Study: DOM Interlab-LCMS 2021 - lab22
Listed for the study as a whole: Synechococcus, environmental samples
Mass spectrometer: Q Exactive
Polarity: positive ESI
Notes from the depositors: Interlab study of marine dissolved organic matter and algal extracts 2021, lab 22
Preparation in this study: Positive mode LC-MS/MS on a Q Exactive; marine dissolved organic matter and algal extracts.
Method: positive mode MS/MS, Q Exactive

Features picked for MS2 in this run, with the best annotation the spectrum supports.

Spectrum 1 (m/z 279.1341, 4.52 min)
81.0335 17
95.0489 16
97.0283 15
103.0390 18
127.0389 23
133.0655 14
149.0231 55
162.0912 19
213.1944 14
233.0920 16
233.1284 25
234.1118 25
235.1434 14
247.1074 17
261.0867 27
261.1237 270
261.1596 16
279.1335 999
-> Likely formula C14H18N2O4 ([M+H]+, ion C14H19N2O4+).
Fragment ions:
  81.0335 C5H5O+
  95.0489 C6H7O+
  97.0283 C5H5O2+
  103.0390 C4H7O3+
  127.0389 C6H7O3+
  133.0655 C9H9O+
  149.0231 C8H5O3+
  162.0912 C10H12NO+
  233.0920 C12H13N2O3+ (C2H6O lost)
  233.1284 C13H17N2O2+ (CH2O2 lost)
  234.1118 C13H16NO3+ (CH3NO lost)
  235.1434 C13H19N2O2+ (CO2 lost)
  247.1074 C13H15N2O3+ (CH4O lost)
  261.1237 C14H17N2O3+ (H2O lost)
  279.1335 C14H19N2O4+ (precursor)

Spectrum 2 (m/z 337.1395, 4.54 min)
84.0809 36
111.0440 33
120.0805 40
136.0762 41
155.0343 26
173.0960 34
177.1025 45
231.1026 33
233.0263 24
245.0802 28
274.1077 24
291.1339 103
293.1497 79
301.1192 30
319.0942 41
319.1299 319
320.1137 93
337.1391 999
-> The ion is C16H21N2O6+.
Fragment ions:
  84.0809 C5H10N+
  111.0440 C6H7O2+
  120.0805 C8H10N+
  136.0762 C8H10NO+
  155.0343 C7H7O4+
  173.0960 C12H13O+
  177.1025 C10H13N2O+
  245.0802 C14H13O4+ (C2H8N2O2 lost)
  274.1077 C15H16NO4+ (CH5NO2 lost)
  291.1339 C15H19N2O4+ (CH2O2 lost)
  293.1497 C15H21N2O4+ (CO2 lost)
  301.1192 C16H17N2O4+ (2 H2O lost)
  319.1299 C16H19N2O5+ (H2O lost)
  320.1137 C16H18NO6+ (NH3 lost)
  337.1391 C16H21N2O6+ (precursor)

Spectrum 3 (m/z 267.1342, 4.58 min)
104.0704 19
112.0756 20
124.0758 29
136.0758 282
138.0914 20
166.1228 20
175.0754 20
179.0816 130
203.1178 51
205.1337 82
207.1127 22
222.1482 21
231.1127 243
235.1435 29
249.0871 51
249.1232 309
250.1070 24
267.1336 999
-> Likely formula C13H18N2O4 ([M+H]+, ion C13H19N2O4+).
Fragment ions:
  104.0704 C4H10NO2+
  112.0756 C6H10NO+
  124.0758 C7H10NO+
  136.0758 C8H10NO+
  138.0914 C8H12NO+
  166.1228 C10H16NO+
  175.0754 C11H11O2+ (C2H8N2O2 lost)
  179.0816 C9H11N2O2+ (C4H8O2 lost)
  203.1178 C12H15N2O+ (CH2O2 + H2O lost)
  205.1337 C12H17N2O+ (CH2O3 lost)
  207.1127 C11H15N2O2+ (C2H4O2 lost)
  231.1127 C13H15N2O2+ (2 H2O lost)
  249.1232 C13H17N2O3+ (H2O lost)
  250.1070 C13H16NO4+ (NH3 lost)
  267.1336 C13H19N2O4+ (precursor)
Structure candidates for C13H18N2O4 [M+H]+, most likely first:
  jenamidine B, CC(=CC(C)O)C1=CC(=O)N2CCCC(=O)C2(O)N1: 0.07
  Jenamidine C, CCC=C(CO)C1=CC(=O)N2CCCC(=O)C2(O)N1: 0.06
  2-(4-aminobutanoylamino)-3-(4-hydroxyphenyl)propanoic acid, NCCCC(=O)NC(Cc1ccc(O)cc1)C(=O)O: 0.03
  not listed: 0.84

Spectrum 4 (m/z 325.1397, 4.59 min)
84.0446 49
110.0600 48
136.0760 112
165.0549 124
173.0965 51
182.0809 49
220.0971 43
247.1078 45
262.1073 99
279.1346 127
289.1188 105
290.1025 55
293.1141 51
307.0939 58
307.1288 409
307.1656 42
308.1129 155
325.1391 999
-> Likely formula C15H20N2O6 ([M+H]+, ion C15H21N2O6+).
Fragment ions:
  84.0446 C4H6NO+
  110.0600 C6H8NO+
  136.0760 C8H10NO+
  165.0549 C9H9O3+
  173.0965 C12H13O+
  182.0809 C9H12NO3+
  220.0971 C12H14NO3+
  247.1078 C13H15N2O3+ (C2H6O3 lost)
  262.1073 C14H16NO4+ (CH5NO2 lost)
  279.1346 C14H19N2O4+ (CH2O2 lost)
  289.1188 C15H17N2O4+ (2 H2O lost)
  290.1025 C15H16NO5+ (H2O + NH3 lost)
  293.1141 C14H17N2O5+ (CH4O lost)
  307.1288 C15H19N2O5+ (H2O lost)
  308.1129 C15H18NO6+ (NH3 lost)
  325.1391 C15H21N2O6+ (precursor)

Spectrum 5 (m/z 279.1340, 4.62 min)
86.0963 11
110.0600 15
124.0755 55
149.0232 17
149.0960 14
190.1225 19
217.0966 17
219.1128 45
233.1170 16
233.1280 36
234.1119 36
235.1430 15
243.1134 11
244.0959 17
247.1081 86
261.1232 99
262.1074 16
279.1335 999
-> Ion formula probably C14H19N2O4+. Possibly formed in the source.
Fragment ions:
  86.0963 C5H12N+
  110.0600 C6H8NO+
  124.0755 C7H10NO+
  149.0232 C8H5O3+
  149.0960 C10H13O+
  190.1225 C12H16NO+ (C2H3NO3 lost)
  217.0966 C12H13N2O2+ (C2H6O2 lost)
  219.1128 C12H15N2O2+ (C2H4O2 lost)
  233.1280 C13H17N2O2+ (CH2O2 lost)
  234.1119 C13H16NO3+ (CH3NO lost)
  243.1134 C14H15N2O2+ (2 H2O lost)
  244.0959 C14H14NO3+ (H2O + NH3 lost)
  247.1081 C13H15N2O3+ (CH4O lost)
  261.1232 C14H17N2O3+ (H2O lost)
  262.1074 C14H16NO4+ (NH3 lost)
  279.1335 C14H19N2O4+ (precursor)

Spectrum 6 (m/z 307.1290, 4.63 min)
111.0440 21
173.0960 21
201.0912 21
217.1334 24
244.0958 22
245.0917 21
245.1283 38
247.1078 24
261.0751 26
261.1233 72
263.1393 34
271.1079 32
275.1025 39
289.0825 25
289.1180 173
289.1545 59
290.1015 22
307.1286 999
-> The ion is C15H19N2O5+.
Fragment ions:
  111.0440 C6H7O2+
  173.0960 C12H13O+
  201.0912 C13H13O2+
  217.1334 C13H17N2O+ (C2H2O4 lost)
  245.0917 C13H13N2O3+ (C2H6O2 lost)
  245.1283 C14H17N2O2+ (CH2O3 lost)
  247.1078 C13H15N2O3+ (C2H4O2 lost)
  261.0751 C14H13O5+ (CH6N2 lost)
  261.1233 C14H17N2O3+ (CH2O2 lost)
  263.1393 C14H19N2O3+ (CO2 lost)
  271.1079 C15H15N2O3+ (2 H2O lost)
  275.1025 C14H15N2O4+ (CH4O lost)
  289.1180 C15H17N2O4+ (H2O lost)
  290.1015 C15H16NO5+ (NH3 lost)
  307.1286 C15H19N2O5+ (precursor)

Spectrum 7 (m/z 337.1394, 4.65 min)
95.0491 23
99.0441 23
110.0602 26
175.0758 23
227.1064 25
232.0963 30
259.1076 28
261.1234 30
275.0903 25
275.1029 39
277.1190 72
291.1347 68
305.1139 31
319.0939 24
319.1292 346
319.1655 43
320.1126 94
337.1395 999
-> The ion is C16H21N2O6+.
Fragment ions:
  95.0491 C6H7O+
  99.0441 C5H7O2+
  110.0602 C6H8NO+
  175.0758 C11H11O2+
  227.1064 C15H15O2+
  232.0963 C13H14NO3+
  259.1076 C14H15N2O3+ (C2H6O3 lost)
  261.1234 C14H17N2O3+ (C2H4O3 lost)
  275.1029 C14H15N2O4+ (C2H6O2 lost)
  277.1190 C14H17N2O4+ (C2H4O2 lost)
  291.1347 C15H19N2O4+ (CH2O2 lost)
  305.1139 C15H17N2O5+ (CH4O lost)
  319.1292 C16H19N2O5+ (H2O lost)
  320.1126 C16H18NO6+ (NH3 lost)
  337.1395 C16H21N2O6+ (precursor)

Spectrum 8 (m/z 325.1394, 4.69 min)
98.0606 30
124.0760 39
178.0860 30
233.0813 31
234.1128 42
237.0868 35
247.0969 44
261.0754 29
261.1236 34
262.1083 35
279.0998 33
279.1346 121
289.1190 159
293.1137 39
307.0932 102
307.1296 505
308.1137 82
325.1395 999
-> Likely formula C15H20N2O6 ([M+H]+, ion C15H21N2O6+).
Fragment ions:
  98.0606 C5H8NO+
  124.0760 C7H10NO+
  178.0860 C10H12NO2+
  233.0813 C13H13O4+ (C2H8N2O2 lost)
  234.1128 C13H16NO3+ (C2H5NO3 lost)
  237.0868 C11H13N2O4+ (C4H8O2 lost)
  247.0969 C14H15O4+ (CH6N2O2 lost)
  261.0754 C14H13O5+ (CH8N2O lost)
  261.1236 C14H17N2O3+ (CH2O2 + H2O lost)
  262.1083 C14H16NO4+ (CH5NO2 lost)
  279.1346 C14H19N2O4+ (CH2O2 lost)
  289.1190 C15H17N2O4+ (2 H2O lost)
  293.1137 C14H17N2O5+ (CH4O lost)
  307.1296 C15H19N2O5+ (H2O lost)
  308.1137 C15H18NO6+ (NH3 lost)
  325.1395 C15H21N2O6+ (precursor)

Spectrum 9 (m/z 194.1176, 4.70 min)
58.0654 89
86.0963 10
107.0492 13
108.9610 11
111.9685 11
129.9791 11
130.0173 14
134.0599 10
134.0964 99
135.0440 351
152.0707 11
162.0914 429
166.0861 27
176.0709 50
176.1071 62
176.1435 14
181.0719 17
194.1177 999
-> Likely formula C11H15NO2 ([M+H]+, ion C11H16NO2+).
Fragment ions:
  58.0654 C3H8N+
  134.0964 C9H12N+ (C2H4O2 lost)
  135.0440 C8H7O2+ (C3H9N lost)
  162.0914 C10H12NO+ (CH4O lost)
  166.0861 C9H12NO2+ (C2H4 lost)
  176.1071 C11H14NO+ (H2O lost)
  194.1177 C11H16NO2+ (precursor)

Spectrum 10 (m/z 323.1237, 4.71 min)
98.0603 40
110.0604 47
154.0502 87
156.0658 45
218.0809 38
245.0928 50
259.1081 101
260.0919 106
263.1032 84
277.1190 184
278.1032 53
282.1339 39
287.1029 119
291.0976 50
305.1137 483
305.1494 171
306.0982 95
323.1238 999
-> The ion is C15H19N2O6+.
Fragment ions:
  98.0603 C5H8NO+
  110.0604 C6H8NO+
  154.0502 C7H8NO3+
  156.0658 C7H10NO3+
  218.0809 C12H12NO3+
  245.0928 C13H13N2O3+ (C2H6O3 lost)
  259.1081 C14H15N2O3+ (CH2O2 + H2O lost)
  260.0919 C14H14NO4+ (CH5NO2 lost)
  263.1032 C13H15N2O4+ (C2H4O2 lost)
  277.1190 C14H17N2O4+ (CH2O2 lost)
  278.1032 C14H16NO5+ (CH3NO lost)
  287.1029 C15H15N2O4+ (2 H2O lost)
  291.0976 C14H15N2O5+ (CH4O lost)
  305.1137 C15H17N2O5+ (H2O lost)
  306.0982 C15H16NO6+ (NH3 lost)
  323.1238 C15H19N2O6+ (precursor)

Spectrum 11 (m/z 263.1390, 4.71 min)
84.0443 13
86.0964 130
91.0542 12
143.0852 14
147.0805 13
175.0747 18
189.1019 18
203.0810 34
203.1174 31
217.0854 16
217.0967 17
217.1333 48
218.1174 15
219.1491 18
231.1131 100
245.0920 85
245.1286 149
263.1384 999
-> Ion formula probably C14H19N2O3+.
Fragment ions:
  84.0443 C4H6NO+
  86.0964 C5H12N+
  91.0542 C7H7+
  143.0852 C11H11+
  147.0805 C10H11O+
  175.0747 C11H11O2+ (C3H8N2O lost)
  189.1019 C11H13N2O+ (C3H6O2 lost)
  203.0810 C11H11N2O2+ (C3H8O lost)
  203.1174 C12H15N2O+ (C2H4O2 lost)
  217.0854 C13H13O3+ (CH6N2 lost)
  217.0967 C12H13N2O2+ (C2H6O lost)
  217.1333 C13H17N2O+ (CH2O2 lost)
  218.1174 C13H16NO2+ (CH3NO lost)
  219.1491 C13H19N2O+ (CO2 lost)
  231.1131 C13H15N2O2+ (CH4O lost)
  245.1286 C14H17N2O2+ (H2O lost)
  263.1384 C14H19N2O3+ (precursor)

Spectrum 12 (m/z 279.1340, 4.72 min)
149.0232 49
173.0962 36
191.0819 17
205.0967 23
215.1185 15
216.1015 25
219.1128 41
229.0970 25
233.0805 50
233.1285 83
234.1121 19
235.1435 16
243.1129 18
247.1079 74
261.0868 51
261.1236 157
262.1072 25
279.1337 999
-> The ion is C14H19N2O4+.
Fragment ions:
  149.0232 C8H5O3+
  173.0962 C12H13O+
  191.0819 C10H11N2O2+ (C4H8O2 lost)
  205.0967 C11H13N2O2+ (C3H6O2 lost)
  215.1185 C13H15N2O+ (CH2O2 + H2O lost)
  216.1015 C13H14NO2+ (CH5NO2 lost)
  219.1128 C12H15N2O2+ (C2H4O2 lost)
  229.0970 C13H13N2O2+ (CH6O2 lost)
  233.0805 C13H13O4+ (CH6N2 lost)
  233.1285 C13H17N2O2+ (CH2O2 lost)
  234.1121 C13H16NO3+ (CH3NO lost)
  235.1435 C13H19N2O2+ (CO2 lost)
  243.1129 C14H15N2O2+ (2 H2O lost)
  247.1079 C13H15N2O3+ (CH4O lost)
  261.1236 C14H17N2O3+ (H2O lost)
  262.1072 C14H16NO4+ (NH3 lost)
  279.1337 C14H19N2O4+ (precursor)

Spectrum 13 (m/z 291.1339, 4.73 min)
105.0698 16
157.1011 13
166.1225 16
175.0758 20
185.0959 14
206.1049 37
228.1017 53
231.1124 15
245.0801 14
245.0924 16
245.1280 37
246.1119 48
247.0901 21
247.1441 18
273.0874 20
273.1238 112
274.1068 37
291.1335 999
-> The ion is C15H19N2O4+.
Fragment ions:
  105.0698 C8H9+
  157.1011 C12H13+
  166.1225 C10H16NO+
  175.0758 C11H11O2+
  185.0959 C13H13O+
  206.1049 C11H14N2O2+•
  228.1017 C14H14NO2+ (CH5NO2 lost)
  231.1124 C13H15N2O2+ (C2H4O2 lost)
  245.0801 C14H13O4+ (CH6N2 lost)
  245.0924 C13H13N2O3+ (C2H6O lost)
  245.1280 C14H17N2O2+ (CH2O2 lost)
  246.1119 C14H16NO3+ (CH3NO lost)
  247.1441 C14H19N2O2+ (CO2 lost)
  273.1238 C15H17N2O3+ (H2O lost)
  274.1068 C15H16NO4+ (NH3 lost)
  291.1335 C15H19N2O4+ (precursor)

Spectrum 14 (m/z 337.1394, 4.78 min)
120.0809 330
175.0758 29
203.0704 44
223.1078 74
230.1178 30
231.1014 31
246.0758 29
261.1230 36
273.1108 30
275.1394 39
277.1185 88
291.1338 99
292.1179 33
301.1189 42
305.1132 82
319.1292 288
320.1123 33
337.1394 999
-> The ion is C16H21N2O6+.
Fragment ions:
  120.0809 C8H10N+
  175.0758 C11H11O2+
  203.0704 C12H11O3+
  223.1078 C11H15N2O3+
  230.1178 C14H16NO2+
  231.1014 C14H15O3+
  246.0758 C13H12NO4+ (C3H9NO2 lost)
  261.1230 C14H17N2O3+ (C2H4O3 lost)
  275.1394 C15H19N2O3+ (CH2O3 lost)
  277.1185 C14H17N2O4+ (C2H4O2 lost)
  291.1338 C15H19N2O4+ (CH2O2 lost)
  292.1179 C15H18NO5+ (CH3NO lost)
  301.1189 C16H17N2O4+ (2 H2O lost)
  305.1132 C15H17N2O5+ (CH4O lost)
  319.1292 C16H19N2O5+ (H2O lost)
  320.1123 C16H18NO6+ (NH3 lost)
  337.1394 C16H21N2O6+ (precursor)

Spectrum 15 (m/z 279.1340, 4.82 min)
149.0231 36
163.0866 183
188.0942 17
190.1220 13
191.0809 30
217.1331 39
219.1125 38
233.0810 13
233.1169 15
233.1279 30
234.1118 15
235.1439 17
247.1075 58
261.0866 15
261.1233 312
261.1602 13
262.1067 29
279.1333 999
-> The ion is C14H19N2O4+.
Fragment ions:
  149.0231 C8H5O3+
  163.0866 C9H11N2O+
  190.1220 C12H16NO+ (C2H3NO3 lost)
  191.0809 C10H11N2O2+ (C4H8O2 lost)
  217.1331 C13H17N2O+ (CH2O3 lost)
  219.1125 C12H15N2O2+ (C2H4O2 lost)
  233.0810 C13H13O4+ (CH6N2 lost)
  233.1279 C13H17N2O2+ (CH2O2 lost)
  234.1118 C13H16NO3+ (CH3NO lost)
  235.1439 C13H19N2O2+ (CO2 lost)
  247.1075 C13H15N2O3+ (CH4O lost)
  261.1233 C14H17N2O3+ (H2O lost)
  262.1067 C14H16NO4+ (NH3 lost)
  279.1333 C14H19N2O4+ (precursor)

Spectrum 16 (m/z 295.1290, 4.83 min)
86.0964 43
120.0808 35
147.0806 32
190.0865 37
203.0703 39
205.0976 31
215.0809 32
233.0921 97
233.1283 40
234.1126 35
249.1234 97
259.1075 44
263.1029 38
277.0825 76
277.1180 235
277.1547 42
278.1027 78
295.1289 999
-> The ion is C14H19N2O5+.
Fragment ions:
  86.0964 C5H12N+
  120.0808 C8H10N+
  147.0806 C10H11O+
  190.0865 C11H12NO2+
  203.0703 C12H11O3+ (C2H8N2O2 lost)
  205.0976 C11H13N2O2+ (C3H6O3 lost)
  215.0809 C12H11N2O2+ (C2H8O3 lost)
  233.0921 C12H13N2O3+ (C2H6O2 lost)
  233.1283 C13H17N2O2+ (CH2O3 lost)
  234.1126 C13H16NO3+ (CH3NO2 lost)
  249.1234 C13H17N2O3+ (CH2O2 lost)
  259.1075 C14H15N2O3+ (2 H2O lost)
  263.1029 C13H15N2O4+ (CH4O lost)
  277.1180 C14H17N2O4+ (H2O lost)
  278.1027 C14H16NO5+ (NH3 lost)
  295.1289 C14H19N2O5+ (precursor)

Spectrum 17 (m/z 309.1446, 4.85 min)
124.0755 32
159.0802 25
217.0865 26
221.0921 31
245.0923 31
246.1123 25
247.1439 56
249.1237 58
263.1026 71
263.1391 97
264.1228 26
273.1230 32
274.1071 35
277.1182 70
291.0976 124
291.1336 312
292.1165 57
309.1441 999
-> The ion is C15H21N2O5+.
Fragment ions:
  124.0755 C7H10NO+
  159.0802 C11H11O+
  217.0865 C13H13O3+ (C2H8N2O2 lost)
  221.0921 C11H13N2O3+ (C4H8O2 lost)
  245.0923 C13H13N2O3+ (C2H8O2 lost)
  246.1123 C14H16NO3+ (CH5NO2 lost)
  247.1439 C14H19N2O2+ (CH2O3 lost)
  249.1237 C13H17N2O3+ (C2H4O2 lost)
  263.1026 C13H15N2O4+ (C2H6O lost)
  263.1391 C14H19N2O3+ (CH2O2 lost)
  264.1228 C14H18NO4+ (CH3NO lost)
  273.1230 C15H17N2O3+ (2 H2O lost)
  274.1071 C15H16NO4+ (H2O + NH3 lost)
  277.1182 C14H17N2O4+ (CH4O lost)
  291.1336 C15H19N2O4+ (H2O lost)
  309.1441 C15H21N2O5+ (precursor)

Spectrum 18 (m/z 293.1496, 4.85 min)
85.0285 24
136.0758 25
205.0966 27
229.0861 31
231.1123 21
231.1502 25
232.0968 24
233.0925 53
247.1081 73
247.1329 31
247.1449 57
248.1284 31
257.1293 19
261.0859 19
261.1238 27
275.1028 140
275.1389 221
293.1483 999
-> The ion is C15H21N2O4+.
Fragment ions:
  85.0285 C4H5O2+
  136.0758 C8H10NO+
  205.0966 C11H13N2O2+ (C4H8O2 lost)
  229.0861 C14H13O3+ (CH8N2O lost)
  231.1123 C13H15N2O2+ (C2H6O2 lost)
  231.1502 C14H19N2O+ (CH2O3 lost)
  232.0968 C13H14NO3+ (C2H7NO lost)
  233.0925 C12H13N2O3+ (C3H8O lost)
  247.1081 C13H15N2O3+ (C2H6O lost)
  247.1449 C14H19N2O2+ (CH2O2 lost)
  248.1284 C14H18NO3+ (CH3NO lost)
  257.1293 C15H17N2O2+ (2 H2O lost)
  261.1238 C14H17N2O3+ (CH4O lost)
  275.1389 C15H19N2O3+ (H2O lost)
  293.1483 C15H21N2O4+ (precursor)

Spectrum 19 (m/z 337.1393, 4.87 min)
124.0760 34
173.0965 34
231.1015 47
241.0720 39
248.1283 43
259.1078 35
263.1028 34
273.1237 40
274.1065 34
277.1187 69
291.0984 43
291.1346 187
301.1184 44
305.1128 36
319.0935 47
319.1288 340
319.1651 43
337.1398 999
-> Likely formula C16H20N2O6 ([M+H]+, ion C16H21N2O6+).
Fragment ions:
  124.0760 C7H10NO+
  173.0965 C12H13O+
  231.1015 C14H15O3+
  248.1283 C14H18NO3+ (C2H3NO3 lost)
  259.1078 C14H15N2O3+ (C2H6O3 lost)
  263.1028 C13H15N2O4+ (C3H6O2 lost)
  273.1237 C15H17N2O3+ (CH2O2 + H2O lost)
  274.1065 C15H16NO4+ (CH5NO2 lost)
  277.1187 C14H17N2O4+ (C2H4O2 lost)
  291.0984 C14H15N2O5+ (C2H6O lost)
  291.1346 C15H19N2O4+ (CH2O2 lost)
  301.1184 C16H17N2O4+ (2 H2O lost)
  305.1128 C15H17N2O5+ (CH4O lost)
  319.1288 C16H19N2O5+ (H2O lost)
  337.1398 C16H21N2O6+ (precursor)
Structure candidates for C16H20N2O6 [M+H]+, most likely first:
  Pyriferine C, COc1ccc(C)c(C(=O)C2(C)N=C(O)CCC(N)C(=O)O2)c1O: 0.06
  2,3-bis(4-isocyanatobutyl)hexa-2,4-dienedioic acid, O=C=NCCCCC(C=CC(=O)O)=C(CCCCN=C=O)C(=O)O: 0.05
  not listed: 0.89

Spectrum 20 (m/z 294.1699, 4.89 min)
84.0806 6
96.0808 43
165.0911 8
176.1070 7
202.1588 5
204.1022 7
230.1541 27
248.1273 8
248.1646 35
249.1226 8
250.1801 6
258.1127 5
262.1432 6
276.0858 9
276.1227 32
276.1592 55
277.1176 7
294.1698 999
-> The ion is C16H24NO4+.
Fragment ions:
  84.0806 C5H10N+
  96.0808 C6H10N+
  165.0911 C10H13O2+
  176.1070 C11H14NO+
  202.1588 C14H20N+ (C2H4O4 lost)
  204.1022 C12H14NO2+ (C4H10O2 lost)
  230.1541 C15H20NO+ (CH2O2 + H2O lost)
  248.1273 C14H18NO3+ (C2H6O lost)
  248.1646 C15H22NO2+ (CH2O2 lost)
  250.1801 C15H24NO2+ (CO2 lost)
  262.1432 C15H20NO3+ (CH4O lost)
  276.1592 C16H22NO3+ (H2O lost)
  294.1698 C16H24NO4+ (precursor)
